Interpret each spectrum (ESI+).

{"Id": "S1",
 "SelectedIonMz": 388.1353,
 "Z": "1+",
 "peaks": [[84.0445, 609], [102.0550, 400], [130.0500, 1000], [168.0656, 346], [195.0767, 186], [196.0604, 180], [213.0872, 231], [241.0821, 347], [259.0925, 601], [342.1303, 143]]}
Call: The ion is C15H22N3O9+. Class: Carboxylic acids and derivatives. Elutes at 1.3 min.
Peak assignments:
84.0445 = C4H6NO+
102.0550 = C4H8NO2+
130.0500 = C5H8NO3+
168.0656 = C8H10NO3+
195.0767 = C9H11N2O3+ (loss of C6H11NO6)
196.0604 = C9H10NO4+ (loss of C6H12N2O5)
213.0872 = C9H13N2O4+ (loss of C6H9NO5)
241.0821 = C10H13N2O5+ (loss of C5H9NO4)
259.0925 = C10H15N2O6+ (loss of C5H7NO3)
342.1303 = C14H20N3O7+ (loss of CH2O2)

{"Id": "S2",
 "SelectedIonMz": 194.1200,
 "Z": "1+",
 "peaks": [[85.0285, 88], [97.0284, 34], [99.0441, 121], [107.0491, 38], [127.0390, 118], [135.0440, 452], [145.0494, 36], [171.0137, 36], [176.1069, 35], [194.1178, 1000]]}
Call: The ion is C11H16NO2+. Elutes at 0.9 min.
Peak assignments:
85.0285 = C4H5O2+ (loss of C7H11N)
97.0284 = C5H5O2+ (loss of C6H11N)
99.0441 = C5H7O2+ (loss of C6H9N)
107.0491 = C7H7O+ (loss of C4H9NO)
135.0440 = C8H7O2+ (loss of C3H9N)
176.1069 = C11H14NO+ (loss of H2O)
194.1178 = precursor

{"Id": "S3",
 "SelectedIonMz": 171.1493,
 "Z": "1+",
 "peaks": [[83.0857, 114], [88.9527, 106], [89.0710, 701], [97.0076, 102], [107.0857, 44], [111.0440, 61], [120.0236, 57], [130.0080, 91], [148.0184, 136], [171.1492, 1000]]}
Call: C9H19N2O+; most likely C9H18N2O as [M+H]+. No structure assigned. Elutes at 0.8 min.
Peak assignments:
83.0857 = C6H11+ (loss of C3H8N2O)
89.0710 = C3H9N2O+ (loss of C6H10)
107.0857 = C8H11+ (loss of CH8N2O)
171.1492 = precursor

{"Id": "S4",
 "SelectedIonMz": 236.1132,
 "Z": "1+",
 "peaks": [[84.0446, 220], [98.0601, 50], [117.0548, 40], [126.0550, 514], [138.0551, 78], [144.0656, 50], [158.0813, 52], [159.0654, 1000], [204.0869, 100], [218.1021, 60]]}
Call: C9H18NO6+; most likely C9H17NO6 as [M+H]+. No structure assigned. Elutes at 0.9 min.
Peak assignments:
84.0446 = C4H6NO+ (loss of C5H12O5)
98.0601 = C5H8NO+ (loss of C4H10O5)
117.0548 = C5H9O3+ (loss of C4H9NO3)
126.0550 = C6H8NO2+ (loss of C3H10O4)
138.0551 = C7H8NO2+ (loss of C2H10O4)
144.0656 = C6H10NO3+ (loss of C3H8O3)
158.0813 = C7H12NO3+ (loss of C2H6O3)
159.0654 = C7H11O4+ (loss of C2H7NO2)
204.0869 = C8H14NO5+ (loss of CH4O)
218.1021 = C9H16NO5+ (loss of H2O)

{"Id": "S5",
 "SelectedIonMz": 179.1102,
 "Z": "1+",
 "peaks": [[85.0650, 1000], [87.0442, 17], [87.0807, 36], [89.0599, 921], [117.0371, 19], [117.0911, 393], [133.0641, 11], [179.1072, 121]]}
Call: Formula only (level 4): C8H18O2S, [M+H]+. Elutes at 1.1 min.
Peak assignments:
85.0650 = C5H9O+ (loss of C3H10OS)
117.0911 = C6H13O2+ (loss of C2H6S)

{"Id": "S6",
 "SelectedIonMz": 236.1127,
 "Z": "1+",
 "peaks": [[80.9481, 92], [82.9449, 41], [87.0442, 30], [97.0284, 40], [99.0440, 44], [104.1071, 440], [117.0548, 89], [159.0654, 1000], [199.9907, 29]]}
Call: The ion is C9H18NO6+. Elutes at 0.6 min.
Peak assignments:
99.0440 = C5H7O2+ (loss of C4H11NO4)
117.0548 = C5H9O3+ (loss of C4H9NO3)
159.0654 = C7H11O4+ (loss of C2H7NO2)

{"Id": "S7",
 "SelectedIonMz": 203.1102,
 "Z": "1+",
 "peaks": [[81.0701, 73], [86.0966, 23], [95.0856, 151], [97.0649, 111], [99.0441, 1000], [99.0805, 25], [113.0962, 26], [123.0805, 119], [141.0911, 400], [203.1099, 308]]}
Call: Best ion formula, uncertain: C10H19O2S+. Elutes at 1.1 min.
Peak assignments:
81.0701 = C6H9+ (loss of C4H10O2S)
95.0856 = C7H11+ (loss of C3H8O2S)
97.0649 = C6H9O+ (loss of C4H10OS)
99.0441 = C5H7O2+ (loss of C5H12S)
123.0805 = C8H11O+ (loss of C2H8OS)
141.0911 = C8H13O2+ (loss of C2H6S)
203.1099 = precursor

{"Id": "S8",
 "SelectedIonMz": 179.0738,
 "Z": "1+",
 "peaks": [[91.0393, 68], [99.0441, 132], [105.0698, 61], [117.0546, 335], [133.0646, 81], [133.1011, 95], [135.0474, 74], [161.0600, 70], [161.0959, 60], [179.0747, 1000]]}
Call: The ion is C7H15O3S+. Elutes at 0.8 min.
Peak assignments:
91.0393 = C3H7O3+ (loss of C4H8S)
99.0441 = C5H7O2+ (loss of C2H8OS)
117.0546 = C5H9O3+ (loss of C2H6S)
135.0474 = C5H11O2S+ (loss of C2H4O)
179.0747 = precursor

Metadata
Source given for the study: environmental samples
MS platform: Q Exactive
Run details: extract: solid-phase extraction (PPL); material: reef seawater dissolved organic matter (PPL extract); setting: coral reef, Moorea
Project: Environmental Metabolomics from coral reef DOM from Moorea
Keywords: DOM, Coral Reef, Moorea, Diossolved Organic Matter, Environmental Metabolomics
